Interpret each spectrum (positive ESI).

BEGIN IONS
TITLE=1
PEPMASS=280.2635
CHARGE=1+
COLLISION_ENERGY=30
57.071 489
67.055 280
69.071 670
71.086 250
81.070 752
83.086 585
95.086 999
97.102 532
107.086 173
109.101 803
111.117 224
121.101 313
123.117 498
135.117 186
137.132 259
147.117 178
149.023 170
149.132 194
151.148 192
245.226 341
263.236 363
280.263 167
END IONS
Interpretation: Ion formula C18H34NO+; adduct and structure open. Likely class: Fatty Acyls. Estimated probability 1.00. RT 612 s.
Peaks:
- 57.071 = C4H9+
- 67.055 = C5H7+
- 69.071 = C5H9+
- 71.086 = C5H11+
- 81.070 = C6H9+
- 83.086 = C6H11+
- 95.086 = C7H11+
- 97.102 = C7H13+
- 107.086 = C8H11+
- 109.101 = C8H13+
- 111.117 = C8H15+
- 121.101 = C9H13+
- 135.117 = C10H15+
- 137.132 = C10H17+
- 147.117 = C11H15+
- 149.132 = C11H17+
- 151.148 = C11H19+
- 245.226 = C18H29+ (H2O + NH3 lost)
- 263.236 = C18H31O+ (NH3 lost)
- 280.263 = C18H34NO+ (precursor)

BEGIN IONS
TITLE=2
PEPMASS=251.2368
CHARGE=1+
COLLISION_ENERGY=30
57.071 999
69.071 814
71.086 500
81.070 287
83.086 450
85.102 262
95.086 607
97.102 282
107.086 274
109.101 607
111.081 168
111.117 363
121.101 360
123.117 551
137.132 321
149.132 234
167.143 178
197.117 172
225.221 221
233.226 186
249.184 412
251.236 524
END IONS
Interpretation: Ion formula C17H31O+; adduct and structure open. Estimated probability 0.99. RT 612 s.
Peaks:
- 57.071 = C4H9+
- 69.071 = C5H9+
- 71.086 = C5H11+
- 81.070 = C6H9+
- 83.086 = C6H11+
- 85.102 = C6H13+
- 95.086 = C7H11+
- 97.102 = C7H13+
- 107.086 = C8H11+
- 109.101 = C8H13+
- 111.081 = C7H11O+
- 111.117 = C8H15+
- 121.101 = C9H13+
- 137.132 = C10H17+
- 149.132 = C11H17+
- 167.143 = C11H19O+ (C6H12 lost)
- 251.236 = C17H31O+ (precursor)

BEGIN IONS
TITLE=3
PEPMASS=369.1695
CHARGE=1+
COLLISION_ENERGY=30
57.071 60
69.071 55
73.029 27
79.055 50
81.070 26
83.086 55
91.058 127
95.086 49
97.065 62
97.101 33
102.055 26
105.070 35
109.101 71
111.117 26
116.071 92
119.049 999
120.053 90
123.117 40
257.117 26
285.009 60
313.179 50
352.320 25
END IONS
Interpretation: Likely formula C22H24O5 ([M+H]+, ion C22H25O5+). Estimated probability 0.94. RT 615 s.
Peaks:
- 57.071 = C4H9+
- 69.071 = C5H9+
- 79.055 = C6H7+
- 83.086 = C6H11+
- 95.086 = C7H11+
- 97.065 = C6H9O+
- 109.101 = C8H13+
- 119.049 = C8H7O+
- 313.179 = C20H25O3+ (C2O2 lost)

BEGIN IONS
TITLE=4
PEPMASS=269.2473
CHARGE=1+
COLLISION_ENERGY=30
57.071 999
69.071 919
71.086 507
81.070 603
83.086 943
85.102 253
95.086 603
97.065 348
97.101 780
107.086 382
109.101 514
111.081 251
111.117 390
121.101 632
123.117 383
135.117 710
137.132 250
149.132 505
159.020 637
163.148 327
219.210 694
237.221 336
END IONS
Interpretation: Ion formula C17H33O2+; adduct and structure open. Likely class: Fatty Acyls. Estimated probability 1.00. RT 616 s.
Peaks:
- 57.071 = C4H9+
- 69.071 = C5H9+
- 71.086 = C5H11+
- 81.070 = C6H9+
- 83.086 = C6H11+
- 85.102 = C6H13+
- 95.086 = C7H11+
- 97.065 = C6H9O+
- 97.101 = C7H13+
- 107.086 = C8H11+
- 109.101 = C8H13+
- 111.081 = C7H11O+
- 111.117 = C8H15+
- 121.101 = C9H13+
- 135.117 = C10H15+
- 137.132 = C10H17+
- 219.210 = C16H27+ (CH6O2 lost)
Chance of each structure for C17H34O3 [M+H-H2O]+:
- 7% methyl 7-hydroxyhexadecanoate, CCCCCCCCCC(O)CCCCCC(=O)OC
- 7% methyl 10-hydroxyhexadecanoate, CCCCCCC(O)CCCCCCCCC(=O)OC
- 6% methyl 8-hydroxyhexadecanoate, CCCCCCCCC(O)CCCCCCC(=O)OC
- 5% methyl 6-hydroxyhexadecanoate, CCCCCCCCCCC(O)CCCCC(=O)OC
- 3% methyl 9-hydroxyhexadecanoate, CCCCCCCC(O)CCCCCCCC(=O)OC
- 72% not listed

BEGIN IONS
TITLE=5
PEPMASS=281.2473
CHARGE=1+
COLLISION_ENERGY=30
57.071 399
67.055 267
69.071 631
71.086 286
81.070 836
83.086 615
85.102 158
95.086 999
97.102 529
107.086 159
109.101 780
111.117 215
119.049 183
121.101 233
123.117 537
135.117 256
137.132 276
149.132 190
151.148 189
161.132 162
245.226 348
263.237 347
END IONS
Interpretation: Ion formula C18H33O2+; adduct and structure open. Likely class: Fatty Acyls. Estimated probability 1.00. RT 618 s.
Peaks:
- 57.071 = C4H9+
- 67.055 = C5H7+
- 69.071 = C5H9+
- 71.086 = C5H11+
- 81.070 = C6H9+
- 83.086 = C6H11+
- 85.102 = C6H13+
- 95.086 = C7H11+
- 97.102 = C7H13+
- 107.086 = C8H11+
- 109.101 = C8H13+
- 111.117 = C8H15+
- 121.101 = C9H13+
- 135.117 = C10H15+
- 137.132 = C10H17+
- 149.132 = C11H17+
- 151.148 = C11H19+
- 263.237 = C18H31O+ (H2O lost)

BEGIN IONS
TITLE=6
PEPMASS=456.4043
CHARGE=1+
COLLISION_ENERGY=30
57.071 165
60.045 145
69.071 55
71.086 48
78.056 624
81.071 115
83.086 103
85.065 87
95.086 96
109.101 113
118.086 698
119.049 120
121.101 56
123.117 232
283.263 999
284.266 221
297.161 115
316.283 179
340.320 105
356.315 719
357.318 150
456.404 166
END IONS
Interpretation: Ion formula C27H54NO4+; adduct and structure open. Estimated probability 0.93. RT 620 s.
Peaks:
- 57.071 = C4H9+
- 60.045 = C2H6NO+
- 69.071 = C5H9+
- 71.086 = C5H11+
- 78.056 = C2H8NO2+
- 81.071 = C6H9+
- 83.086 = C6H11+
- 85.065 = C5H9O+
- 95.086 = C7H11+
- 109.101 = C8H13+
- 118.086 = C5H12NO2+
- 119.049 = C8H7O+
- 121.101 = C9H13+
- 283.263 = C18H35O2+
- 456.404 = C27H54NO4+ (precursor)

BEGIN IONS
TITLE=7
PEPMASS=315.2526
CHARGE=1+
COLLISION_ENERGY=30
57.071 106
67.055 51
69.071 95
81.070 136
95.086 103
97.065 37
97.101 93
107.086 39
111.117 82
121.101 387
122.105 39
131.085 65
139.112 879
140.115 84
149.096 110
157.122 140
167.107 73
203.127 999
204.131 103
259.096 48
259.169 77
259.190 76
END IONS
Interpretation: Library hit: Dibutyl sebacate; C18H34O4; [M+H]+; CCCCOC(=O)CCCCCCCCC(=O)OCCCC. Compound class: Fatty Acyls. RT 624 s.
Peaks:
- 57.071 = C4H9+ from *CCCC
- 67.055 = C5H7+
- 69.071 = C5H9+
- 81.070 = C6H9+
- 95.086 = C7H11+
- 97.065 = C6H9O+
- 97.101 = C7H13+
- 107.086 = C8H11+
- 111.117 = C8H15+
- 121.101 = C9H13+
- 131.085 = C10H11+
- 139.112 = C9H15O+
- 149.096 = C10H13O+
- 157.122 = C9H17O2+ from *CCCCC(=O)OCCCC
- 167.107 = C10H15O2+
- 203.127 = C10H19O4+
- 259.190 = C14H27O4+ from *OC(=O)CCCCCCCCC(=O)OCCCC

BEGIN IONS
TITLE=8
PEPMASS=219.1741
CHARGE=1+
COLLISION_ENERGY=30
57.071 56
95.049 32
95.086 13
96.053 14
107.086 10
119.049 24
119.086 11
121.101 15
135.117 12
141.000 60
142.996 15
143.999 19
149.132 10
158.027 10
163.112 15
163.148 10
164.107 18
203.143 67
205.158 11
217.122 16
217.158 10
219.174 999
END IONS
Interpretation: Ion formula C15H23O+; adduct and structure open. Estimated probability 0.92. RT 625 s.
Peaks:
- 57.071 = C4H9+
- 95.049 = C6H7O+
- 95.086 = C7H11+
- 107.086 = C8H11+
- 119.049 = C8H7O+
- 119.086 = C9H11+
- 121.101 = C9H13+ (C6H10O lost)
- 135.117 = C10H15+ (C5H8O lost)
- 149.132 = C11H17+ (C4H6O lost)
- 163.112 = C11H15O+ (C4H8 lost)
- 163.148 = C12H19+ (C3H4O lost)
- 203.143 = C14H19O+ (CH4 lost)
- 205.158 = C14H21O+ (CH2 lost)
- 219.174 = C15H23O+ (precursor)
Chance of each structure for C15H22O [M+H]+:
- 25% beta-Sinensal, C=CC(=C)CCC=C(C)CCC=C(C)C=O
- 11% alpha-Sinensal, C=CC(C)=CCC=C(C)CCC=C(C)C=O
- 64% not listed

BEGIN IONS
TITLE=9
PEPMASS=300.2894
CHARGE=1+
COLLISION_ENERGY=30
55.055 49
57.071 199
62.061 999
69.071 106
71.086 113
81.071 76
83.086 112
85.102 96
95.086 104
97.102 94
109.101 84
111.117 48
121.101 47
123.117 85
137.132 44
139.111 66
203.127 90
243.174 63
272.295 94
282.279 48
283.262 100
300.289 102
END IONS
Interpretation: [M+H]+ of NAE 16:0, C18H37NO2 (rule-based lipid annotation). Branching and the place of the chain on the backbone are not determined. RT 631 s.
Peaks:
- 55.055 = C4H7+
- 57.071 = C4H9+
- 62.061 = C2H8NO+
- 69.071 = C5H9+
- 71.086 = C5H11+
- 81.071 = C6H9+
- 83.086 = C6H11+
- 85.102 = C6H13+
- 95.086 = C7H11+
- 97.102 = C7H13+
- 109.101 = C8H13+
- 111.117 = C8H15+
- 121.101 = C9H13+
- 137.132 = C10H17+
- 139.111 = C9H15O+
- 272.295 = C17H38NO+ (CO lost)
- 282.279 = C18H36NO+ (H2O lost)
- 300.289 = C18H38NO2+ (precursor)

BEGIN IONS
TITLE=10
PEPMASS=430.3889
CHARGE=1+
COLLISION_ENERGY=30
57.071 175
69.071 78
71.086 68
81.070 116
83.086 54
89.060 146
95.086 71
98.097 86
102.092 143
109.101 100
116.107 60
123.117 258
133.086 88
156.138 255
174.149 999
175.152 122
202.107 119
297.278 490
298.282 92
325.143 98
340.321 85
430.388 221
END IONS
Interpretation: Likely formula C25H51NO4 ([M+H]+, ion C25H52NO4+). Likely class: Fatty Acyls. Estimated probability 0.91. RT 635 s.
Peaks:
- 57.071 = C4H9+
- 69.071 = C5H9+
- 71.086 = C5H11+
- 81.070 = C6H9+
- 83.086 = C6H11+
- 95.086 = C7H11+
- 98.097 = C6H12N+
- 102.092 = C5H12NO+
- 109.101 = C8H13+
- 116.107 = C6H14NO+
- 156.138 = C9H18NO+
- 174.149 = C9H20NO2+
- 340.321 = C21H42NO2+ (C4H10O2 lost)
- 430.388 = C25H52NO4+ (precursor)
Chance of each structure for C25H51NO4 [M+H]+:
- 19% CCCCCCCCCCCCCCCC(=O)OC(C)CN(CC(C)O)CC(C)O (in silico)
- 81% not listed

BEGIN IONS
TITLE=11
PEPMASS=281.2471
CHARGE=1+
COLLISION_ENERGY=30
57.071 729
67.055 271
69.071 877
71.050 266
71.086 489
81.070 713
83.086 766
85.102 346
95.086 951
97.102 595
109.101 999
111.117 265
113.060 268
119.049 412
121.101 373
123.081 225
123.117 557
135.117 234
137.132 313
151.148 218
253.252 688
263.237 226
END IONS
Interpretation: Ion formula C18H33O2+; adduct and structure open. Estimated probability 1.00. RT 637 s.
Peaks:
- 57.071 = C4H9+
- 67.055 = C5H7+
- 69.071 = C5H9+
- 71.050 = C4H7O+
- 71.086 = C5H11+
- 81.070 = C6H9+
- 83.086 = C6H11+
- 85.102 = C6H13+
- 95.086 = C7H11+
- 97.102 = C7H13+
- 109.101 = C8H13+
- 111.117 = C8H15+
- 113.060 = C6H9O2+
- 121.101 = C9H13+
- 123.081 = C8H11O+
- 135.117 = C10H15+
- 137.132 = C10H17+
- 151.148 = C11H19+
- 263.237 = C18H31O+ (H2O lost)

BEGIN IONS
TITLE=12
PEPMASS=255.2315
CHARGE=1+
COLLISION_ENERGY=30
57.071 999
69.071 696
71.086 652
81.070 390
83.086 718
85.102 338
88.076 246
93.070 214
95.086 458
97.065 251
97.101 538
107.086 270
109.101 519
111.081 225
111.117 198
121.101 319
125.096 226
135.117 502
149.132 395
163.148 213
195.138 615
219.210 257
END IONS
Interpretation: Ion formula C16H31O2+; adduct and structure open. Likely class: Fatty Acyls. Estimated probability 1.00. RT 638 s.
Peaks:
- 57.071 = C4H9+
- 69.071 = C5H9+
- 71.086 = C5H11+
- 81.070 = C6H9+
- 83.086 = C6H11+
- 85.102 = C6H13+
- 93.070 = C7H9+
- 95.086 = C7H11+
- 97.065 = C6H9O+
- 97.101 = C7H13+
- 107.086 = C8H11+
- 109.101 = C8H13+
- 111.081 = C7H11O+
- 111.117 = C8H15+
- 121.101 = C9H13+
- 125.096 = C8H13O+
- 135.117 = C10H15+
- 219.210 = C16H27+ (2 H2O lost)

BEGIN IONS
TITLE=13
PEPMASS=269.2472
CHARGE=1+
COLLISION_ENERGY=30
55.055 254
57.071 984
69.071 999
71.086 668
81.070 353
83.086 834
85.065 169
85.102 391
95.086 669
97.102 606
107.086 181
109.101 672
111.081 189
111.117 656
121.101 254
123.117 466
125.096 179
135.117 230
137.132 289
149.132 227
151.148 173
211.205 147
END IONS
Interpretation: Ion formula C17H33O2+; adduct and structure open. Likely class: Fatty Acyls. Estimated probability 1.00. RT 640 s.
Peaks:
- 55.055 = C4H7+
- 57.071 = C4H9+
- 69.071 = C5H9+
- 71.086 = C5H11+
- 81.070 = C6H9+
- 83.086 = C6H11+
- 85.065 = C5H9O+
- 85.102 = C6H13+
- 95.086 = C7H11+
- 97.102 = C7H13+
- 107.086 = C8H11+
- 109.101 = C8H13+
- 111.081 = C7H11O+
- 111.117 = C8H15+
- 121.101 = C9H13+
- 125.096 = C8H13O+
- 135.117 = C10H15+
- 137.132 = C10H17+
- 151.148 = C11H19+
- 211.205 = C14H27O+ (C3H6O lost)
Chance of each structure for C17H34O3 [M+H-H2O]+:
- 7% methyl 7-hydroxyhexadecanoate, CCCCCCCCCC(O)CCCCCC(=O)OC
- 7% methyl 10-hydroxyhexadecanoate, CCCCCCC(O)CCCCCCCCC(=O)OC
- 6% methyl 8-hydroxyhexadecanoate, CCCCCCCCC(O)CCCCCCC(=O)OC
- 5% methyl 6-hydroxyhexadecanoate, CCCCCCCCCCC(O)CCCCC(=O)OC
- 3% methyl 9-hydroxyhexadecanoate, CCCCCCCC(O)CCCCCCCC(=O)OC
- 72% not listed

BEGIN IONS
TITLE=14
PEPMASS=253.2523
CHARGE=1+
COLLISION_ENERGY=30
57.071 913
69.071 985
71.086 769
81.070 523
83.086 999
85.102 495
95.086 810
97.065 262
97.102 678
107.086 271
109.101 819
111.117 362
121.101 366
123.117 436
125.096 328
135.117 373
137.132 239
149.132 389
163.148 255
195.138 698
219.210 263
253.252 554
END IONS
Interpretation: Ion formula C17H33O+; adduct and structure open. Estimated probability 1.00. RT 640 s.
Peaks:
- 57.071 = C4H9+
- 69.071 = C5H9+
- 71.086 = C5H11+
- 81.070 = C6H9+
- 83.086 = C6H11+
- 85.102 = C6H13+
- 95.086 = C7H11+
- 97.065 = C6H9O+
- 97.102 = C7H13+
- 107.086 = C8H11+
- 109.101 = C8H13+
- 111.117 = C8H15+
- 121.101 = C9H13+
- 125.096 = C8H13O+
- 135.117 = C10H15+
- 137.132 = C10H17+
- 219.210 = C16H27+ (CH6O lost)
- 253.252 = C17H33O+ (precursor)

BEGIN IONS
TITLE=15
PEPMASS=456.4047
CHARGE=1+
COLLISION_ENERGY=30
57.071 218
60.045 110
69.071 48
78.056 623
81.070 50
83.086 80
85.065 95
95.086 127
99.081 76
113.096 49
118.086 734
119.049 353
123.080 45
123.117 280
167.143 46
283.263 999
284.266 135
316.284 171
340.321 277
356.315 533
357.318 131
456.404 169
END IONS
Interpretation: Ion formula C27H54NO4+; adduct and structure open. Estimated probability 0.93. RT 642 s.
Peaks:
- 57.071 = C4H9+
- 60.045 = C2H6NO+
- 69.071 = C5H9+
- 78.056 = C2H8NO2+
- 81.070 = C6H9+
- 83.086 = C6H11+
- 85.065 = C5H9O+
- 95.086 = C7H11+
- 99.081 = C6H11O+
- 113.096 = C7H13O+
- 118.086 = C5H12NO2+
- 119.049 = C8H7O+
- 123.080 = C8H11O+
- 167.143 = C11H19O+
- 283.263 = C18H35O2+
- 340.321 = C21H42NO2+
- 456.404 = C27H54NO4+ (precursor)

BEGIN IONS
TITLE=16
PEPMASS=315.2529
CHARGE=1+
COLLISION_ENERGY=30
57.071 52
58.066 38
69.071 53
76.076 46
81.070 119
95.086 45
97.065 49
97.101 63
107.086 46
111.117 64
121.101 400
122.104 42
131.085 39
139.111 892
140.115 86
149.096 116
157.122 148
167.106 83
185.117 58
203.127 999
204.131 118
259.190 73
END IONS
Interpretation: [M+H]+, C18H34O4, CCCCOC(=O)CCCCCCCCC(=O)OCCCC, Dibutyl sebacate [level 2]. (Lipids and lipid-like molecules / Fatty Acyls). RT 646 s.
Peaks:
- 57.071 = C4H9+ from *CCCC
- 69.071 = C5H9+
- 81.070 = C6H9+
- 95.086 = C7H11+
- 97.065 = C6H9O+
- 97.101 = C7H13+
- 107.086 = C8H11+
- 111.117 = C8H15+
- 121.101 = C9H13+
- 131.085 = C10H11+
- 139.111 = C9H15O+
- 149.096 = C10H13O+
- 157.122 = C9H17O2+ from *CCCCC(=O)OCCCC
- 167.106 = C10H15O2+
- 185.117 = C10H17O3+
- 203.127 = C10H19O4+

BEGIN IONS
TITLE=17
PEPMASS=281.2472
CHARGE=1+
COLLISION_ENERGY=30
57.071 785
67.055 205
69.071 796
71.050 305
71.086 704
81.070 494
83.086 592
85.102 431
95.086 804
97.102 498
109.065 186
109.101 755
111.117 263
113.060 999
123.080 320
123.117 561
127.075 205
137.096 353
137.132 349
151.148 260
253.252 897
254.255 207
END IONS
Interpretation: Ion formula C18H33O2+; adduct and structure open. Estimated probability 1.00. RT 648 s.
Peaks:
- 57.071 = C4H9+
- 67.055 = C5H7+
- 69.071 = C5H9+
- 71.050 = C4H7O+
- 71.086 = C5H11+
- 81.070 = C6H9+
- 83.086 = C6H11+
- 85.102 = C6H13+
- 95.086 = C7H11+
- 97.102 = C7H13+
- 109.065 = C7H9O+
- 109.101 = C8H13+
- 111.117 = C8H15+
- 113.060 = C6H9O2+
- 123.080 = C8H11O+
- 127.075 = C7H11O2+
- 137.096 = C9H13O+
- 137.132 = C10H17+
- 151.148 = C11H19+

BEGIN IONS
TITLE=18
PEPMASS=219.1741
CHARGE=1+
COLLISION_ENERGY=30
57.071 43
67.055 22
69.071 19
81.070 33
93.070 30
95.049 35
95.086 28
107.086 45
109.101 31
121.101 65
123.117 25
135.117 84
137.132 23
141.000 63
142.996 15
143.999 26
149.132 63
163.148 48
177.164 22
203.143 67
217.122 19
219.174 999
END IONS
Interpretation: Ion formula C15H23O+; adduct and structure open. Possibly formed in the source. Estimated probability 0.99. RT 648 s.
Peaks:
- 57.071 = C4H9+
- 67.055 = C5H7+
- 69.071 = C5H9+
- 81.070 = C6H9+
- 93.070 = C7H9+
- 95.049 = C6H7O+
- 95.086 = C7H11+
- 107.086 = C8H11+
- 109.101 = C8H13+
- 121.101 = C9H13+ (C6H10O lost)
- 135.117 = C10H15+ (C5H8O lost)
- 137.132 = C10H17+ (C5H6O lost)
- 149.132 = C11H17+ (C4H6O lost)
- 163.148 = C12H19+ (C3H4O lost)
- 177.164 = C13H21+ (C2H2O lost)
- 203.143 = C14H19O+ (CH4 lost)
- 219.174 = C15H23O+ (precursor)

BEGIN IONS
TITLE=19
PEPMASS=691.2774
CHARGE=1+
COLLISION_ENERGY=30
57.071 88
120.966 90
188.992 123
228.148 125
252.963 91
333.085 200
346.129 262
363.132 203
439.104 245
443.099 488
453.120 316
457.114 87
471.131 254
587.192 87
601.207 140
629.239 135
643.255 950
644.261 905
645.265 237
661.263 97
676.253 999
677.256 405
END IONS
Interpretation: No annotation. RT 649 s.

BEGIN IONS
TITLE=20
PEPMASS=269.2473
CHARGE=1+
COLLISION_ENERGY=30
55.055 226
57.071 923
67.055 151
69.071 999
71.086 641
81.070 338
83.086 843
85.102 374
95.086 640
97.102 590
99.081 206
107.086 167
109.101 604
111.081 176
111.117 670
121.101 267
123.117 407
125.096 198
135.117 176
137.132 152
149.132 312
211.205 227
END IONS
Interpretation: Ion formula C17H33O2+; adduct and structure open. Estimated probability 1.00. RT 653 s.
Peaks:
- 55.055 = C4H7+
- 57.071 = C4H9+
- 67.055 = C5H7+
- 69.071 = C5H9+
- 71.086 = C5H11+
- 81.070 = C6H9+
- 83.086 = C6H11+
- 85.102 = C6H13+
- 95.086 = C7H11+
- 97.102 = C7H13+
- 99.081 = C6H11O+
- 107.086 = C8H11+
- 109.101 = C8H13+
- 111.081 = C7H11O+
- 111.117 = C8H15+
- 121.101 = C9H13+
- 125.096 = C8H13O+
- 135.117 = C10H15+
- 137.132 = C10H17+
- 211.205 = C14H27O+ (C3H6O lost)
Chance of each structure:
- 9% [(Z)-pentadec-11-enyl] acetate, CCCC=CCCCCCCCCCCOC(C)=O as [M+H]+
- 4% CCCCCCCCCCCCCC(O)COC(C)=O as [M+H-H2O]+ (in silico)
- 87% not listed

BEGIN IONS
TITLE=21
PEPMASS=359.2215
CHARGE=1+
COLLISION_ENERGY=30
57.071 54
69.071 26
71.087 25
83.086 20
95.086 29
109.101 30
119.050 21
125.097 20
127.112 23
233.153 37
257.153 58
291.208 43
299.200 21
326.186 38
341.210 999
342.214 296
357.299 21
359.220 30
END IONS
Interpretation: Likely formula C22H30O4 ([M+H]+, ion C22H31O4+). Likely class: Benzopyrans. Estimated probability 0.94. RT 655 s.
Peaks:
- 341.210 = C22H29O3+ (H2O lost)
- 359.220 = C22H31O4+ (precursor)
Chance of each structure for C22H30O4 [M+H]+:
- 44% delta(9)-Tetrahydrocannabinolic acid, CCCCCc1cc2c(c(O)c1C(=O)O)C1C=C(C)CCC1C(C)(C)O2
- 12% CCCCCc1cc2c(c(O)c1C(=O)O)C1C3C(CCC3(C)O2)C1(C)C
- 8% CCCCCc1cc2c3c(c1C(=O)O)OC1(C)CCC(C3C1)C(C)(C)O2
- 6% Thca-b, CCCCCc1cc(O)c2c(c1C(=O)O)OC(C)(C)C1CCC(C)=CC21
- 6% CCCCc1cc2c(c(O)c1C(=O)O)C1(C)C=C(C)CCC1C(C)(C)O2
- 24% not listed

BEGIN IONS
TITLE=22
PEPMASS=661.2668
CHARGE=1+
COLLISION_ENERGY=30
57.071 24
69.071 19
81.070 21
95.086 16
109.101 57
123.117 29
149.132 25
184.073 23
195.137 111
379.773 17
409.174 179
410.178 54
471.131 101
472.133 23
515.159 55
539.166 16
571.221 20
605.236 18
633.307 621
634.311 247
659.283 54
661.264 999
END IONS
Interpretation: No confident match or formula. RT 656 s.

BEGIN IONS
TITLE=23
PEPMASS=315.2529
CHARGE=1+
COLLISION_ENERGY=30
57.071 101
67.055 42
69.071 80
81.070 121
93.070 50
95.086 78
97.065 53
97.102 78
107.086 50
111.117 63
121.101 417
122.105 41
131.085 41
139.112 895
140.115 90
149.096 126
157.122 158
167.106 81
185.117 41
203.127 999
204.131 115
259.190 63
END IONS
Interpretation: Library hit: Dibutyl sebacate; C18H34O4; [M+H]+; CCCCOC(=O)CCCCCCCCC(=O)OCCCC. Compound class: Lipids and lipid-like molecules / Fatty Acyls. RT 658 s.
Peaks:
- 57.071 = C4H9+ from *CCCC
- 67.055 = C5H7+
- 69.071 = C5H9+
- 81.070 = C6H9+
- 93.070 = C7H9+
- 95.086 = C7H11+
- 97.065 = C6H9O+
- 97.102 = C7H13+
- 107.086 = C8H11+
- 111.117 = C8H15+
- 121.101 = C9H13+
- 131.085 = C10H11+
- 139.112 = C9H15O+
- 149.096 = C10H13O+
- 157.122 = C9H17O2+ from *CCCCC(=O)OCCCC
- 167.106 = C10H15O2+
- 185.117 = C10H17O3+
- 203.127 = C10H19O4+

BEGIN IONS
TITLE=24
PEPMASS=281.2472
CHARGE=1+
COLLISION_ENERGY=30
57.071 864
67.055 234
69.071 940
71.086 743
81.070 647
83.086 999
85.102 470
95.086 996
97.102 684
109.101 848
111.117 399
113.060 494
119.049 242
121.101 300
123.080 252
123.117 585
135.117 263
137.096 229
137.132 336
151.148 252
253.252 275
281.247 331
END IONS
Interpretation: Ion formula C18H33O2+; adduct and structure open. Likely class: Fatty Acyls. Estimated probability 1.00. RT 659 s.
Peaks:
- 57.071 = C4H9+
- 67.055 = C5H7+
- 69.071 = C5H9+
- 71.086 = C5H11+
- 81.070 = C6H9+
- 83.086 = C6H11+
- 85.102 = C6H13+
- 95.086 = C7H11+
- 97.102 = C7H13+
- 109.101 = C8H13+
- 111.117 = C8H15+
- 113.060 = C6H9O2+
- 121.101 = C9H13+
- 123.080 = C8H11O+
- 135.117 = C10H15+
- 137.096 = C9H13O+
- 137.132 = C10H17+
- 151.148 = C11H19+
- 253.252 = C17H33O+ (CO lost)
- 281.247 = C18H33O2+ (precursor)

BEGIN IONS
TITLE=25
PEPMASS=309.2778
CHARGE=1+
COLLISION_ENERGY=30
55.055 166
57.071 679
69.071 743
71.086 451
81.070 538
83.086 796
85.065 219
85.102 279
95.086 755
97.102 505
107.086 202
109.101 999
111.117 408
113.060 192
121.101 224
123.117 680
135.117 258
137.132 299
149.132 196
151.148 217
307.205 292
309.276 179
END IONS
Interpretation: Ion formula C20H37O2+; adduct and structure open. Likely class: Fatty Acyls. Estimated probability 1.00. RT 663 s.
Peaks:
- 55.055 = C4H7+
- 57.071 = C4H9+
- 69.071 = C5H9+
- 71.086 = C5H11+
- 81.070 = C6H9+
- 83.086 = C6H11+
- 85.065 = C5H9O+
- 85.102 = C6H13+
- 95.086 = C7H11+
- 97.102 = C7H13+
- 107.086 = C8H11+
- 109.101 = C8H13+
- 111.117 = C8H15+
- 113.060 = C6H9O2+
- 121.101 = C9H13+
- 135.117 = C10H15+
- 137.132 = C10H17+
- 149.132 = C11H17+
- 151.148 = C11H19+
- 309.276 = C20H37O2+ (precursor)

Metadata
Organism: Cricetulus griseus
MS platform: Thermo Q Exactive Orbitrap
Material: Golgi membrane from CHO cells
Extract: acidified chloroform/methanol (1:2)
Sample metadata: Golgi membrane sample; chromatography: Reversed phase; ACQUITY BEH C8 column (2.1 × 100 mm, 1.7 µm)
Project: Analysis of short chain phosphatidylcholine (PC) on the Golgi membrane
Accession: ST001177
